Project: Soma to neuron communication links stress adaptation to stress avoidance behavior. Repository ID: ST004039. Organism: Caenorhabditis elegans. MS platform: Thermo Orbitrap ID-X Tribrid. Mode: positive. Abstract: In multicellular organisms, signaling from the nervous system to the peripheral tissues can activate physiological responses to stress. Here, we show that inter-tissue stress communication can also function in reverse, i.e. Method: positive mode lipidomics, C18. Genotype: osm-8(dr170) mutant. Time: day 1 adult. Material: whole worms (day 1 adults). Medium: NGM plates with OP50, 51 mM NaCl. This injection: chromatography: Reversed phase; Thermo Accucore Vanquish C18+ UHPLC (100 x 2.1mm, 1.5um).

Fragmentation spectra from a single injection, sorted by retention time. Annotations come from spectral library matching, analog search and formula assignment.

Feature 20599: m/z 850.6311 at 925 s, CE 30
184.0523[6]  184.0729[100][C5H15NO4P+]  264.8514[3]  392.7154[3]  811.0671[3]
ID: Ion formula C49H89NO8P+; adduct and structure open. Likely class: Glycerophospholipids.

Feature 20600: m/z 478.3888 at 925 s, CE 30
59.0602[12]  88.1119[100][C5H14N+]  139.9970[5]  293.0797[5]
ID: Ion formula C29H52NO4+; adduct and structure open. Likely class: Steroids and steroid derivatives.

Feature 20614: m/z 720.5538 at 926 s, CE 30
81.0701[8][C6H9+]  83.0856[8][C6H11+]  85.1003[5][C6H13+]  95.0858[7][C7H11+]  97.1013[5][C7H13+]  123.1166[7][C9H15+]  187.0955[4][C9H15O4+]  296.2937[5][C19H38NO+]  467.5041[5]  579.5340[100][C37H71O4+]  580.5385[9]
ID: Level 3: PE 34:0 | C39H78NO8P | [M+H]+.

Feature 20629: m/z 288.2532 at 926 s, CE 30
88.0756[33][C4H10NO+]  106.0861[100][C4H12NO2+]  126.0292[13]  139.1105[12][C9H15O+]  141.0328[11]  165.9023[12]  227.2014[21]  288.2529[24][C16H34NO3+ precursor]
ID: Lauryl diethanolamide, CCCCCCCCCCCC(=O)N(CCO)CCO or a close isomer (C16H33NO3, [M+H]+). Likely class: Fatty Acyls.
Chance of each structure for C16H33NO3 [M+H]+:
Lauryl diethanolamide, CCCCCCCCCCCC(=O)N(CCO)CCO 0.15
other 0.85

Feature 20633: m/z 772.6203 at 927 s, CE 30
167.9799[4]  184.0731[100][C5H15NO4P+]  185.9906[4]  574.5549[3]  631.5566[4]  669.0020[3]
ID: Lipid: PC O-36:2 (C44H86NO7P, [M+H]+).

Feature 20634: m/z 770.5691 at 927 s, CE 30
81.0696[9][C6H9+]  93.0696[12][C7H9+]  95.0855[14][C7H11+]  107.0855[7][C8H11+]  121.1016[9][C9H13+]  163.1477[13][C12H19+]  184.0729[12][C5H15NO4P+]  245.1231[5]  369.3351[25][C23H45O3+]  496.3899[6][C29H55NO3P+]  505.2577[6]  629.5507[100][C41H73O4+]  630.5486[7]
ID: Ion formula C43H81NO8P+; adduct and structure open. Likely class: Glycerophospholipids.

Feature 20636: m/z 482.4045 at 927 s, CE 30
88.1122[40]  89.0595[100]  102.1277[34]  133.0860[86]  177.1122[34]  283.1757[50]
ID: Ion formula C25H56NO7+; adduct and structure open. Likely class: Organooxygen compounds.

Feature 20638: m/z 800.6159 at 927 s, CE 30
86.0965[3]  175.9703[3]  184.0525[4]  184.0731[100][C5H15NO4P+]  222.0121[4]  375.2759[3]
ID: Ion formula C45H87NO8P+; adduct and structure open. Likely class: Glycerophospholipids.

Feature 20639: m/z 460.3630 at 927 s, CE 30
59.0601[34]  66.0991[22]  88.1118[49]  102.1280[41]  119.0856[65][C9H11+]  135.0802[26][C9H11O+]  159.0656[100][C7H11O4+]  213.1463[27]  383.3161[65]
ID: Ion formula C25H50NO6+; adduct and structure open.

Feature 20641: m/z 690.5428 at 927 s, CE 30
83.0850[4]  95.0854[5][C7H11+]  97.1008[5][C7H13+]  111.1170[4]  168.2163[3]  223.7572[4]  243.2332[4]  294.3156[6][C20H40N+]  299.2579[100][C18H35O3+]  300.2621[5]  392.2914[17][C20H43NO4P+]  448.1535[3]  509.8098[4]  649.0341[3]
ID: Likely formula C38H76NO7P ([M+H]+, ion C38H77NO7P+). Likely class: Glycerophospholipids.

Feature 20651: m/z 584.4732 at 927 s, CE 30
70.0296[26]  88.1120[30]  89.0598[79][C4H9O2+]  133.0859[100][C6H13O3+]  137.1083[30]  177.1115[26][C8H17O4+]  187.0831[25]
ID: Ion formula C30H66NO9+; adduct and structure open. Likely class: Organooxygen compounds.

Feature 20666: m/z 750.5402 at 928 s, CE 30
81.0698[9][C6H9+]  88.1119[100][C5H14N+]  89.1156[9]  120.9659[45]  121.1010[12][C9H13+]  145.9978[14][C2H6NNaO3P+]  164.0081[78][C2H8NNaO4P+]  307.2994[9][C21H39O+]  439.2210[13][C21H37NaO6P+]  440.2258[12]  588.5432[11]  610.5262[16]  707.5067[12]  708.5009[67]
ID: Likely formula C41H78NO7P ([M+Na]+, ion C41H78NNaO7P+). Likely class: Glycerophospholipids.

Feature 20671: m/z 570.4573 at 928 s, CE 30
89.0596[100][C4H9O2+]  91.0333[17]  97.0648[17][C6H9O+]  129.8561[16]  133.0855[92][C6H13O3+]  177.1125[25][C8H17O4+]  365.8670[17]  568.1783[18]
ID: Likely formula C29H60O9 ([M+NH4]+, ion C29H64NO9+). Likely class: Organooxygen compounds.
Chance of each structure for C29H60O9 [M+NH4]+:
CCCCCCCCCCCC(C)OCCOCCOCCOCCOCCOCCOCCOCCO 0.26
CCCCCCCCCCCCCOCCOCCOCCOCCOCCOCCOCCOCCO 0.14
CCCCCCCCCCC(CC)OCCOCCOCCOCCOCCOCCOCCOCCO (in silico) 0.04
CCCCCCC(CCCCCC)OCCOCCOCCOCCOCCOCCOCCOCCO (in silico) 0.03
other 0.53

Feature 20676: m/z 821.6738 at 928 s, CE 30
86.0964[3]  125.0001[2]  184.0730[100][C5H15NO4P+]
ID: Ion formula C45H94N2O8P+; adduct and structure open. Likely class: Glycerophospholipids.

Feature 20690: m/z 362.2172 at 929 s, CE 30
59.0602[33]  60.0807[22]  74.0963[49]  85.0645[21][C5H9O+]  88.1118[94]  97.0646[83][C6H9O+]  99.0439[100][C5H7O2+]  101.0594[43][C5H9O2+]  102.1276[22]  111.0801[36][C7H11O+]  113.0595[50][C6H9O2+]  115.0750[37][C6H11O2+]  123.0799[34][C8H11O+]  157.0856[23][C8H13O3+]
ID: Ion formula probably C17H32NO7+.

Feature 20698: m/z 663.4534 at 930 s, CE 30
383.1448[4]  439.2019[24][C26H32O4P+]  495.2656[100][C30H40O4P+]  496.2679[7]  543.8956[2]  551.3287[61][C34H48O4P+]  552.3314[5]  607.3927[27]  608.3924[2]  663.4600[5][C42H64O4P+ precursor]
ID: Tris(2,4-di-tert-butylphenyl)phosphate, C42H63O4P, [M+H]+, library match (level 2). SMILES CC(C)(C)c1ccc(OP(=O)(Oc2ccc(C(C)(C)C)cc2C(C)(C)C)Oc2ccc(C(C)(C)C)cc2C(C)(C)C)c(C(C)(C)C)c1. (Organic phosphoric acids and derivatives)

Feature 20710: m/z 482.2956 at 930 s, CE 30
88.1118[22][C5H14N+]  89.0593[100][C4H9O2+]  99.0427[16]  99.9763[14]  112.8659[14]  133.0856[77][C6H13O3+]  159.9255[16]  177.1132[20]  283.1756[52][C12H27O7+]  362.6878[19]
ID: Ion formula C22H44NO10+; adduct and structure open.

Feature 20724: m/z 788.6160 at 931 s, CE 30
86.0962[3]  184.0733[100][C5H15NO4P+]
ID: Likely formula C44H86NO8P ([M+H]+, ion C44H87NO8P+). Likely class: Glycerophospholipids.

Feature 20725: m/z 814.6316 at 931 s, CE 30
86.0962[3]  184.0732[100][C5H15NO4P+]
ID: Likely formula C46H88NO8P ([M+H]+, ion C46H89NO8P+). Likely class: Glycerophospholipids.

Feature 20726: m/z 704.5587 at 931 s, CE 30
83.0855[8][C6H11+]  85.1010[44][C6H13+]  86.9115[5]  97.1011[7][C7H13+]  99.1167[13][C7H15+]  111.1163[5][C8H15+]  133.0863[6]  215.7801[5]  280.2639[7][C18H34NO+]  563.5397[100][C37H71O3+]  564.5453[12]
ID: Ion formula C39H79NO7P+; adduct and structure open. Likely class: Glycerophospholipids.

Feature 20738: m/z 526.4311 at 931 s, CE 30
59.0604[17]  88.1120[32]  89.0593[100]  133.0861[96]  177.1125[37]  191.9576[15]  327.2005[48][C14H31O8+]
ID: Ion formula C27H60NO8+; adduct and structure open. Likely class: Organooxygen compounds.

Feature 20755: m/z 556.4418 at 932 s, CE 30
59.0604[30]  70.9790[27]  88.1122[49]  89.0595[100][C4H9O2+]  133.0860[93][C6H13O3+]  177.1139[30][C11H15NO+•]  316.0348[26]  371.2271[60][C16H35O9+]  377.3697[27]
ID: Ion formula C28H62NO9+; adduct and structure open. Likely class: Organooxygen compounds.

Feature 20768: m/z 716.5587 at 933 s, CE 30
81.0699[6][C6H9+]  83.0851[5][C6H11+]  89.0599[6]  95.0857[7][C7H11+]  97.1012[9][C7H13+]  109.1015[10][C8H13+]  133.0864[10]  135.1165[7][C10H15+]  184.0722[5][C5H15NO4P+]  327.2891[28][C20H39O3+]  339.2890[100][C21H39O3+]  340.2909[6]  378.2764[28][C19H41NO4P+]  575.5324[5]
ID: Ion formula C40H79NO7P+; adduct and structure open. Likely class: Glycerophospholipids.

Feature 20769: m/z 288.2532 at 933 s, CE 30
88.0756[39][C4H10NO+]  106.0859[100][C4H12NO2+]  111.8879[11]  119.1034[12]  227.1997[18][C14H27O2+ loss of C2H7NO]
ID: Lauryl diethanolamide, CCCCCCCCCCCC(=O)N(CCO)CCO or a close isomer (C16H33NO3, [M+H]+). Likely class: Fatty Acyls.
Chance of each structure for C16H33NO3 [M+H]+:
Lauryl diethanolamide, CCCCCCCCCCCC(=O)N(CCO)CCO 0.16
other 0.84

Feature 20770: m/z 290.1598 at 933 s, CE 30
127.0756[55][C7H11O2+]  169.0859[100][C9H13O3+]  227.1274[65][C12H19O4+ loss of CH5NO2]
ID: Likely formula C13H20O6 ([M+NH4]+, ion C13H24NO6+).

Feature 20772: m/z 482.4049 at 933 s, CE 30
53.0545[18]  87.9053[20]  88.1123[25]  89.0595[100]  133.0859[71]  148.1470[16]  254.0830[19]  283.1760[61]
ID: Ion formula C25H56NO7+; adduct and structure open. Likely class: Organooxygen compounds.

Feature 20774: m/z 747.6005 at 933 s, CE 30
81.0698[4]  83.0854[3]  95.0858[5][C7H11+]  97.1012[4][C7H13+]  109.1014[3]  137.1327[3]  250.2527[45][C17H32N+]  362.3401[4]  380.3528[14][C24H46NO2+]  570.5646[4]  588.5703[76][C39H74NO2+]  589.5728[8]  606.5713[100]  607.5824[9]
ID: Likely formula C41H83N2O7P ([M+H]+, ion C41H84N2O7P+). Likely class: Organic phosphoric acids and derivatives.

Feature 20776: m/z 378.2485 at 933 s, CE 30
88.1116[64][C5H14N+]  97.0644[50][C6H9O+]  99.0440[100][C5H7O2+]  360.1377[46]
ID: Ion formula C18H36NO7+; adduct and structure open.

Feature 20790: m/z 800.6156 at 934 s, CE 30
88.1118[8][C5H14N+]  184.0732[100][C5H15NO4P+]  184.1699[5][C11H22NO+]  368.3545[19]  445.8947[4]  631.5648[6][C41H75O4+]
ID: Ion formula C45H87NO8P+; adduct and structure open. Likely class: Glycerophospholipids.

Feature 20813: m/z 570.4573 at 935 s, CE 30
89.0595[85][C4H9O2+]  133.0861[100][C6H13O3+]  177.1120[20][C8H17O4+]  191.0556[34][C7H11O6+]  260.2494[16][C19H32+•]  371.2283[22]
ID: Likely formula C29H60O9 ([M+NH4]+, ion C29H64NO9+). Likely class: Organooxygen compounds.
Chance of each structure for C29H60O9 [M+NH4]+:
CCCCCCCCCCCC(C)OCCOCCOCCOCCOCCOCCOCCOCCO 0.26
CCCCCCCCCCCCCOCCOCCOCCOCCOCCOCCOCCOCCO 0.14
CCCCCCCCCCC(CC)OCCOCCOCCOCCOCCOCCOCCOCCO (in silico) 0.04
CCCCCCC(CCCCCC)OCCOCCOCCOCCOCCOCCOCCOCCO (in silico) 0.03
other 0.53

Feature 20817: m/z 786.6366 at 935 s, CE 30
86.0965[4]  184.0732[100][C5H15NO4P+]  544.9332[2]  644.5755[2]  645.5728[14]  717.8019[3]
ID: Ion formula C45H89NO7P+; adduct and structure open. Likely class: Glycerophospholipids.

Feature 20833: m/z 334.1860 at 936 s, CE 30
97.0645[100][C6H9O+]  101.0598[63][C5H9O2+]  111.0803[78][C7H11O+]  113.0597[58][C6H9O2+]  115.0755[62][C6H11O2+]  164.9232[44]
ID: Ion formula C15H28NO7+; adduct and structure open.

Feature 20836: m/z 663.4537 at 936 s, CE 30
383.1407[3][C22H24O4P+]  439.2032[27][C26H32O4P+]  495.2655[100][C30H40O4P+]  495.3584[4]  496.2685[4]  551.3286[58][C34H48O4P+]  552.3383[4]  607.3914[21][C38H56O4P+ loss of C4H8]
ID: C42H63O4P, seen as [M+H]+. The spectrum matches Tris(2,4-di-tert-butylphenyl)phosphate, CC(C)(C)c1ccc(OP(=O)(Oc2ccc(C(C)(C)C)cc2C(C)(C)C)Oc2ccc(C(C)(C)C)cc2C(C)(C)C)c(C(C)(C)C)c1 (MSI level 2). Belongs to Organic acids and derivatives > Organic phosphoric acids and derivatives.
